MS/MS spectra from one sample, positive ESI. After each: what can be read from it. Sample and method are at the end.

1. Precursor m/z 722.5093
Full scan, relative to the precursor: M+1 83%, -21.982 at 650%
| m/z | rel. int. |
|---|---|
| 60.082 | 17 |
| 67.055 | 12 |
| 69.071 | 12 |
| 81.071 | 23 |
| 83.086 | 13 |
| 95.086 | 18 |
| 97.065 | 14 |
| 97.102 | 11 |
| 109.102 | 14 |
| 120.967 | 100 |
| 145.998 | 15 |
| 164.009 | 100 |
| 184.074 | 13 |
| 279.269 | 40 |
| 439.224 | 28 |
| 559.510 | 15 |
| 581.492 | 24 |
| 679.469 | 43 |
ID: Ion formula C39H74NNaO7P+; adduct and structure open. Estimated probability 0.92. Retention 11.0 min. Energy setting: 27.5.
Fragment ions: 60.082 C3H10N+ | 67.055 C5H7+ | 69.071 C5H9+ | 81.071 C6H9+ | 83.086 C6H11+ | 95.086 C7H11+ | 97.065 C6H9O+ | 97.102 C7H13+ | 109.102 C8H13+ | 145.998 C2H6NNaO3P+ | 164.009 C2H8NNaO4P+ | 279.269 C19H35O+ | 439.224 C21H37NaO6P+ | 559.510 C37H67O3+ | 679.469 C37H69NaO7P+ loss of C2H5N

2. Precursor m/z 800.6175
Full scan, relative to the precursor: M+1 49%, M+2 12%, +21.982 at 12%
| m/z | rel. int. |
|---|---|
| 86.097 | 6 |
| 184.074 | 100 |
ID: C45H87NO8P+; most likely C45H86NO8P as [M+H]+. No structure assigned. Estimated probability 0.98. Retention 12.4 min. Energy setting: 27.5.
Fragment ions: 86.097 C5H12N+ | 184.074 C5H15NO4P+

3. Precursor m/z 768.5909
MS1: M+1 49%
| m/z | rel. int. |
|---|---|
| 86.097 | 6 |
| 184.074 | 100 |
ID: Level 3: PC O-36:4 | C44H82NO7P | [M+H]+. Only the total of carbons and double bonds is known. Retention 10.8 min. Energy setting: 27.5.
Fragment ions: 86.097 C5H12N+ | 184.074 C5H15NO4P+

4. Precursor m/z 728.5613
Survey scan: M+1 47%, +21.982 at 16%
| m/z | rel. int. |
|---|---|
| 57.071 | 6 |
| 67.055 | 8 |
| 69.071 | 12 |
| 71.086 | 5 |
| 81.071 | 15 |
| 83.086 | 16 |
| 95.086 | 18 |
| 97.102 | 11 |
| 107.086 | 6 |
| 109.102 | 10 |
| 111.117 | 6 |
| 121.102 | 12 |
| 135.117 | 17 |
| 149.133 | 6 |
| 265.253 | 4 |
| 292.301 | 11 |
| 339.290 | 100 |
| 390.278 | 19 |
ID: Ion formula C41H79NO7P+; adduct and structure open. Estimated probability 1.00. Retention 12.2 min. Energy setting: 27.5.
Fragment ions: 57.071 C4H9+ | 67.055 C5H7+ | 69.071 C5H9+ | 71.086 C5H11+ | 81.071 C6H9+ | 83.086 C6H11+ | 95.086 C7H11+ | 97.102 C7H13+ | 107.086 C8H11+ | 109.102 C8H13+ | 111.117 C8H15+ | 121.102 C9H13+ | 135.117 C10H15+ | 149.133 C11H17+ | 265.253 C18H33O+ | 292.301 C20H38N+ | 339.290 C21H39O3+ | 390.278 C20H41NO4P+

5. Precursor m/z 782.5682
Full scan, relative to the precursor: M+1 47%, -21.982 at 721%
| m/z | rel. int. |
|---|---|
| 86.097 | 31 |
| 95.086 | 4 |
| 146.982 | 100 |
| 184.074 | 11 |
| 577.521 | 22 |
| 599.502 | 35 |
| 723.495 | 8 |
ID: Ion formula C42H82NNaO8P+; adduct and structure open. Estimated probability 1.00. Retention 11.3 min. Energy setting: 27.5.
Fragment ions: 86.097 C5H12N+ | 95.086 C7H11+ | 146.982 C2H5NaO4P+ | 577.521 C37H69O4+ | 599.502 C37H68NaO4+ | 723.495 C39H73NaO8P+ loss of C3H9N

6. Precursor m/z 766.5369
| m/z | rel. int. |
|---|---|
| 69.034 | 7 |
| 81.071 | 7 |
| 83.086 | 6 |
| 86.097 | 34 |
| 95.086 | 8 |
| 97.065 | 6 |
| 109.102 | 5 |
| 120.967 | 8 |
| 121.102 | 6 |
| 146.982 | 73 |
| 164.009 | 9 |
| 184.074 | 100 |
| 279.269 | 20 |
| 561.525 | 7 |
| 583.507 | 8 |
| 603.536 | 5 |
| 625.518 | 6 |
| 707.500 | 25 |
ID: Ion formula C41H78NNaO8P+; adduct and structure open. Another ion of the same compound would help confirm this. Estimated probability 0.96. Retention 11.9 min. Energy setting: 27.5.
Fragment ions: 69.034 C4H5O+ | 81.071 C6H9+ | 83.086 C6H11+ | 86.097 C5H12N+ | 95.086 C7H11+ | 97.065 C6H9O+ | 109.102 C8H13+ | 121.102 C9H13+ | 146.982 C2H5NaO4P+ | 164.009 C2H8NNaO4P+ | 279.269 C19H35O+ | 583.507 C37H68NaO3+ | 603.536 C39H71O4+ | 625.518 C39H70NaO4+ | 707.500 C39H73NaO7P+ loss of C2H5NO

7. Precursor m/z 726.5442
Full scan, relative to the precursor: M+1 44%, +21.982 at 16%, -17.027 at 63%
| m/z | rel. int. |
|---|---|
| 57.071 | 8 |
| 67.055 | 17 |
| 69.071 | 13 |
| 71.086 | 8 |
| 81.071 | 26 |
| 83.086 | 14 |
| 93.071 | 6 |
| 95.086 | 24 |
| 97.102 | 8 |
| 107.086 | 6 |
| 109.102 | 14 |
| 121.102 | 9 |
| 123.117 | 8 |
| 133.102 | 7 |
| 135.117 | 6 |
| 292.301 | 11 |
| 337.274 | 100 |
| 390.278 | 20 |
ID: C41H77NO7P+; most likely C41H76NO7P as [M+H]+. No structure assigned. Estimated probability 0.96. Retention 11.0 min. Energy setting: 27.5.
Fragment ions: 57.071 C4H9+ | 67.055 C5H7+ | 69.071 C5H9+ | 71.086 C5H11+ | 81.071 C6H9+ | 83.086 C6H11+ | 93.071 C7H9+ | 95.086 C7H11+ | 97.102 C7H13+ | 107.086 C8H11+ | 109.102 C8H13+ | 121.102 C9H13+ | 123.117 C9H15+ | 133.102 C10H13+ | 135.117 C10H15+ | 292.301 C20H38N+ | 337.274 C21H37O3+ | 390.278 C20H41NO4P+

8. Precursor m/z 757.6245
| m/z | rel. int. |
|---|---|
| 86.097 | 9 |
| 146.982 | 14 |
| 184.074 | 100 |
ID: [M+H]+ of SM 38:2;O2, C43H85N2O6P. Estimated probability 0.95. Retention 11.4 min. Energy setting: 27.5.
Fragment ions: 86.097 C5H12N+ | 184.074 C5H15NO4P+

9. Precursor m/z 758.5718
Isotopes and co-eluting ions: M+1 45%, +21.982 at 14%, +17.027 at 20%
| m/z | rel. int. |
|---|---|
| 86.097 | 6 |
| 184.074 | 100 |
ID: PC 34:2, C42H80NO8P, [M+H]+; phosphatidylcholine by its class-specific fragments. Only the total of carbons and double bonds is known. Retention 11.5 min. Energy setting: 27.5.
Fragment ions: 86.097 C5H12N+ | 184.074 C5H15NO4P+

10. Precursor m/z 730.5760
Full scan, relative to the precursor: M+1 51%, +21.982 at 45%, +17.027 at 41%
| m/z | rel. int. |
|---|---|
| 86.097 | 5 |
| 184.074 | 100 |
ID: Ion formula C41H81NO7P+; adduct and structure open. Likely class: Glycerophospholipids. Estimated probability 1.00. Retention 11.2 min. Energy setting: 27.5.
Fragment ions: 86.097 C5H12N+ | 184.074 C5H15NO4P+

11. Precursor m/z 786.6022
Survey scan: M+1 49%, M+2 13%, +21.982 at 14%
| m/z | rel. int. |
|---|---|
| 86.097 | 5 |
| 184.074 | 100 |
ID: Ion formula C44H85NO8P+; adduct and structure open. Likely class: Glycerophospholipids. Estimated probability 1.00. Retention 11.5 min. Energy setting: 27.5.
Fragment ions: 86.097 C5H12N+ | 184.074 C5H15NO4P+

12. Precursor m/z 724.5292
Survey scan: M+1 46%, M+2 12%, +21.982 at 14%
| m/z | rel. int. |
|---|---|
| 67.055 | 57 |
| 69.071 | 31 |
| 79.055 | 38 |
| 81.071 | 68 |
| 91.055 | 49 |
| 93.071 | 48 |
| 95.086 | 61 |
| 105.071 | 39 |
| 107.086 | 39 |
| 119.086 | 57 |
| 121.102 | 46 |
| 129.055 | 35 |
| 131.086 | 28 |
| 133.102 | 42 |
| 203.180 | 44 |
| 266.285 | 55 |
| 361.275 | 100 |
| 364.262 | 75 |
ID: Ion formula C41H75NO7P+; adduct and structure open. Estimated probability 1.00. Retention 10.9 min. Energy setting: 27.5.
Fragment ions: 67.055 C5H7+ | 69.071 C5H9+ | 79.055 C6H7+ | 81.071 C6H9+ | 91.055 C7H7+ | 93.071 C7H9+ | 95.086 C7H11+ | 105.071 C8H9+ | 107.086 C8H11+ | 119.086 C9H11+ | 121.102 C9H13+ | 129.055 C6H9O3+ | 131.086 C10H11+ | 133.102 C10H13+ | 203.180 C15H23+ | 266.285 C18H36N+ | 361.275 C23H37O3+ | 364.262 C18H39NO4P+

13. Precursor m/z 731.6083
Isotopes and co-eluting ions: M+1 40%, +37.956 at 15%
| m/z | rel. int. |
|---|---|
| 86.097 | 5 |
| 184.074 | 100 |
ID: sphingomyelin; SM 36:1;O2; C41H83N2O6P; [M+H]+. Retention 11.4 min. Energy setting: 27.5.
Fragment ions: 86.097 C5H12N+ | 184.074 C5H15NO4P+

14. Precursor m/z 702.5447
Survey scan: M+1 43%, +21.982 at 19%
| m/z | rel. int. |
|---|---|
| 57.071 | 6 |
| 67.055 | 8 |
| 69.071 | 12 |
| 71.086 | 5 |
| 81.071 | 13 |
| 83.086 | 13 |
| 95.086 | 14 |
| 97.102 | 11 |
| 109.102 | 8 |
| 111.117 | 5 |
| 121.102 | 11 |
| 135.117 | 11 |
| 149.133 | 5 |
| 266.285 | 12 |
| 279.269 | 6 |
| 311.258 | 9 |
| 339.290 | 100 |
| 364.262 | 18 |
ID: Ion formula C39H77NO7P+; adduct and structure open. Estimated probability 0.99. Retention 12.3 min. Energy setting: 27.5.
Fragment ions: 57.071 C4H9+ | 67.055 C5H7+ | 69.071 C5H9+ | 71.086 C5H11+ | 81.071 C6H9+ | 83.086 C6H11+ | 95.086 C7H11+ | 97.102 C7H13+ | 109.102 C8H13+ | 111.117 C8H15+ | 121.102 C9H13+ | 135.117 C10H15+ | 149.133 C11H17+ | 266.285 C18H36N+ | 279.269 C19H35O+ | 311.258 C19H35O3+ | 339.290 C21H39O3+ | 364.262 C18H39NO4P+

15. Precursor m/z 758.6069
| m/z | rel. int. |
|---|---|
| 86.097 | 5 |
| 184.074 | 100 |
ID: C43H85NO7P+; most likely C43H84NO7P as [M+H]+. No structure assigned. Estimated probability 0.97. Retention 12.3 min. Energy setting: 27.5.
Fragment ions: 86.097 C5H12N+ | 184.074 C5H15NO4P+

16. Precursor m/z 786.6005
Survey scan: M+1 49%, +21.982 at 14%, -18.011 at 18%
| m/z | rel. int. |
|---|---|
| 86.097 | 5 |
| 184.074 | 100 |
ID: Ion formula C44H85NO8P+; adduct and structure open. Estimated probability 1.00. Retention 11.1 min. Energy setting: 27.5.
Fragment ions: 86.097 C5H12N+ | 184.074 C5H15NO4P+

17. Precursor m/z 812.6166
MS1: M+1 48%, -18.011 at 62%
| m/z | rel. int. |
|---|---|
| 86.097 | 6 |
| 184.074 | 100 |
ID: [M+H]+ of PC 38:3, C46H86NO8P. Estimated probability 0.97. Retention 11.8 min. Energy setting: 27.5.
Fragment ions: 86.097 C5H12N+ | 184.074 C5H15NO4P+

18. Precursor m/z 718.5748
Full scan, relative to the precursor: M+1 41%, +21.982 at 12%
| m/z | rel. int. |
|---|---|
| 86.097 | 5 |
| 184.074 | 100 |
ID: Lipid: PC O-32:1 (C40H80NO7P, [M+H]+). Retention 10.9 min. Energy setting: 27.5.
Fragment ions: 86.097 C5H12N+ | 184.074 C5H15NO4P+

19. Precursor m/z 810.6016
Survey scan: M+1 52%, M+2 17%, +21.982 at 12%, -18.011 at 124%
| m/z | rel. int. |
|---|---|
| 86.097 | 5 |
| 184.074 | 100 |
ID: Lipid: PC 38:4 (C46H84NO8P, [M+H]+). Sum composition; the individual chains are not resolved. Retention 10.8 min. Energy setting: 27.5.
Fragment ions: 86.097 C5H12N+ | 184.074 C5H15NO4P+

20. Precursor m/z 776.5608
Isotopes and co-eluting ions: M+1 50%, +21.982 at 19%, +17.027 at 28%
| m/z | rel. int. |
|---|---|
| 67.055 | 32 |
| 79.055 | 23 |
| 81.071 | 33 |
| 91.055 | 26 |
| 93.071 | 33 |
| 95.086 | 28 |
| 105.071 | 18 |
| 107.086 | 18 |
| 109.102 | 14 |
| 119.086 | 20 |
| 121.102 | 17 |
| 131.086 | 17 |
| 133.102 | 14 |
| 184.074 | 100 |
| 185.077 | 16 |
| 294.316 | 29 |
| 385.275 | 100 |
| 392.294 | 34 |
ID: Ion formula C45H79NO7P+; adduct and structure open. Likely class: Glycerophospholipids. Estimated probability 1.00. Retention 11.7 min. Energy setting: 27.5.
Fragment ions: 67.055 C5H7+ | 79.055 C6H7+ | 81.071 C6H9+ | 91.055 C7H7+ | 93.071 C7H9+ | 95.086 C7H11+ | 105.071 C8H9+ | 107.086 C8H11+ | 109.102 C8H13+ | 119.086 C9H11+ | 121.102 C9H13+ | 131.086 C10H11+ | 133.102 C10H13+ | 184.074 C5H15NO4P+ | 294.316 C20H40N+ | 385.275 C25H37O3+ | 392.294 C20H43NO4P+

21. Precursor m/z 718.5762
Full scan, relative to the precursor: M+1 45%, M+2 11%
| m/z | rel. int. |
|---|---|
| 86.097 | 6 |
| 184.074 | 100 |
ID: C40H81NO7P+; most likely C40H80NO7P as [M+H]+. No structure assigned. Likely class: Glycerophospholipids. Estimated probability 0.96. Retention 12.1 min. Energy setting: 27.5.
Fragment ions: 86.097 C5H12N+ | 184.074 C5H15NO4P+

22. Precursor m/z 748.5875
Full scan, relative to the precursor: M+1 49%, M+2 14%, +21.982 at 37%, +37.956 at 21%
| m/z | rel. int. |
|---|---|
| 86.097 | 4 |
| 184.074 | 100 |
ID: C41H83NO8P+; most likely C41H82NO8P as [M+H]+. No structure assigned. Estimated probability 0.99. Retention 11.7 min. Energy setting: 27.5.
Fragment ions: 86.097 C5H12N+ | 184.074 C5H15NO4P+

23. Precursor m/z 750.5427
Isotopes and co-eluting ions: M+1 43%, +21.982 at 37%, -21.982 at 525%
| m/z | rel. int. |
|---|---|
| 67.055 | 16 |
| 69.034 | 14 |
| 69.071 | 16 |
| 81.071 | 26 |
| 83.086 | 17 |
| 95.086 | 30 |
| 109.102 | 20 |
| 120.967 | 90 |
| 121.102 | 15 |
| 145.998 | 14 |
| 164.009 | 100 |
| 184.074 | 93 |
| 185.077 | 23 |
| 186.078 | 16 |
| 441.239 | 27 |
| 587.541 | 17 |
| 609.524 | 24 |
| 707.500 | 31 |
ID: Ion formula C41H78NNaO7P+; adduct and structure open. Likely class: Glycerophospholipids. Estimated probability 0.94. Retention 12.1 min. Energy setting: 27.5.
Fragment ions: 67.055 C5H7+ | 69.034 C4H5O+ | 69.071 C5H9+ | 81.071 C6H9+ | 83.086 C6H11+ | 95.086 C7H11+ | 109.102 C8H13+ | 121.102 C9H13+ | 145.998 C2H6NNaO3P+ | 164.009 C2H8NNaO4P+ | 441.239 C21H39NaO6P+ | 707.500 C39H73NaO7P+ loss of C2H5N

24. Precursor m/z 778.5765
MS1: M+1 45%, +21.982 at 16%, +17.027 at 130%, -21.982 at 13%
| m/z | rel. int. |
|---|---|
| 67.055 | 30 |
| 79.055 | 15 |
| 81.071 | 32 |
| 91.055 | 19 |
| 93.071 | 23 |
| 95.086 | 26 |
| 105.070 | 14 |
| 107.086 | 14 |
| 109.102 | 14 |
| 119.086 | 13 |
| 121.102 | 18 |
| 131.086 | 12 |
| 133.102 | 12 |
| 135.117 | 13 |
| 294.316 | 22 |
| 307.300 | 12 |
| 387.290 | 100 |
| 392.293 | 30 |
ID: Ion formula C45H81NO7P+; adduct and structure open. Estimated probability 1.00. Retention 12.2 min. Energy setting: 27.5.
Fragment ions: 67.055 C5H7+ | 79.055 C6H7+ | 81.071 C6H9+ | 91.055 C7H7+ | 93.071 C7H9+ | 95.086 C7H11+ | 105.070 C8H9+ | 107.086 C8H11+ | 109.102 C8H13+ | 119.086 C9H11+ | 121.102 C9H13+ | 131.086 C10H11+ | 133.102 C10H13+ | 135.117 C10H15+ | 294.316 C20H40N+ | 307.300 C21H39O+ | 387.290 C25H39O3+ | 392.293 C20H43NO4P+

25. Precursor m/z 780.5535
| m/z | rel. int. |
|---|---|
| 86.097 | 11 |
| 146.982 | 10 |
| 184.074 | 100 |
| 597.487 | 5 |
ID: Ion formula C42H80NNaO8P+; adduct and structure open. Another ion of the same compound would help confirm this. Estimated probability 0.98. Retention 10.9 min. Energy setting: 27.5.
Fragment ions: 86.097 C5H12N+ | 146.982 C2H5NaO4P+

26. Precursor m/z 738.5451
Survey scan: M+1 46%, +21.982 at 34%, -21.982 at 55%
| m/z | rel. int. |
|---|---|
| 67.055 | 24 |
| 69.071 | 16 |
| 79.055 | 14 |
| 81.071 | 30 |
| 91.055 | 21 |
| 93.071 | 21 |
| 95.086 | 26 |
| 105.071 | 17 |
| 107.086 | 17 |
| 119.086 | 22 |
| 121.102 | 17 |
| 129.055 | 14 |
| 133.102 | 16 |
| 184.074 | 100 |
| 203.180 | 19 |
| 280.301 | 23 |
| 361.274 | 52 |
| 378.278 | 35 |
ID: Ion formula C42H77NO7P+; adduct and structure open. Estimated probability 0.98. Retention 11.5 min. Energy setting: 27.5.
Fragment ions: 67.055 C5H7+ | 69.071 C5H9+ | 79.055 C6H7+ | 81.071 C6H9+ | 91.055 C7H7+ | 93.071 C7H9+ | 95.086 C7H11+ | 105.071 C8H9+ | 107.086 C8H11+ | 119.086 C9H11+ | 121.102 C9H13+ | 129.055 C6H9O3+ | 133.102 C10H13+ | 184.074 C5H15NO4P+ | 203.180 C15H23+ | 280.301 C19H38N+ | 361.274 C23H37O3+ | 378.278 C19H41NO4P+

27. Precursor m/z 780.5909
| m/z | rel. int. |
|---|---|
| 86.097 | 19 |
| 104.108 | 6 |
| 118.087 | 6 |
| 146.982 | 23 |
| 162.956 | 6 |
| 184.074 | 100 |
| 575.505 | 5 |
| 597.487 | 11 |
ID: C45H83NO7P+; most likely C45H82NO7P as [M+H]+. No structure assigned. Estimated probability 0.91. Retention 10.7 min. Energy setting: 27.5.
Fragment ions: 86.097 C5H12N+ | 104.108 C5H14NO+ | 118.087 C5H12NO2+ | 184.074 C5H15NO4P+ | 575.505 C37H67O4+ | 597.487 C32H70O7P+

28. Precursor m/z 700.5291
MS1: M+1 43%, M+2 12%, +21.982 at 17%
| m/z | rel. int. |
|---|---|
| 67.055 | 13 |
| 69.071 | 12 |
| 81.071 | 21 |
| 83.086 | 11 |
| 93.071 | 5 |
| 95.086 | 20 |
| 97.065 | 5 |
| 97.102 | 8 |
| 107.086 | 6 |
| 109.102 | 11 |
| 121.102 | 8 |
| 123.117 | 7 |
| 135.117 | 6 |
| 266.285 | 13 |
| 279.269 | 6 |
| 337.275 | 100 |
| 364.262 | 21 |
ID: Ion formula C39H75NO7P+; adduct and structure open. Likely class: Glycerophospholipids. Estimated probability 1.00. Retention 11.1 min. Energy setting: 27.5.
Fragment ions: 67.055 C5H7+ | 69.071 C5H9+ | 81.071 C6H9+ | 83.086 C6H11+ | 93.071 C7H9+ | 95.086 C7H11+ | 97.065 C6H9O+ | 97.102 C7H13+ | 107.086 C8H11+ | 109.102 C8H13+ | 121.102 C9H13+ | 123.117 C9H15+ | 135.117 C10H15+ | 266.285 C18H36N+ | 279.269 C19H35O+ | 337.275 C21H37O3+ | 364.262 C18H39NO4P+

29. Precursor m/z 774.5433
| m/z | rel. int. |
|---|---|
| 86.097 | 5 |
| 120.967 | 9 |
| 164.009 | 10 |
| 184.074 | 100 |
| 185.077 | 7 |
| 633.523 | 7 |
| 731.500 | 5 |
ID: Ion formula C43H78NNaO7P+; adduct and structure open. Another ion of the same compound would help confirm this. Estimated probability 0.96. Retention 12.2 min. Energy setting: 27.5.
Fragment ions: 86.097 C5H12N+ | 164.009 C2H8NNaO4P+ | 633.523 C41H70NaO3+ | 731.500 C41H73NaO7P+ loss of C2H5N

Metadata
Organism: Homo sapiens
MS platform: Thermo Q Exactive Orbitrap
Material: adipose tissue
Clinical group: healthy
Extract: acetonitrile phase (polar lipids)
Run details: sample source: Gluteal WAT; extraction phase: ACN; chromatography: Reversed phase; Thermo Accucore C18 (150 x 2.1mm,2.6um)
Data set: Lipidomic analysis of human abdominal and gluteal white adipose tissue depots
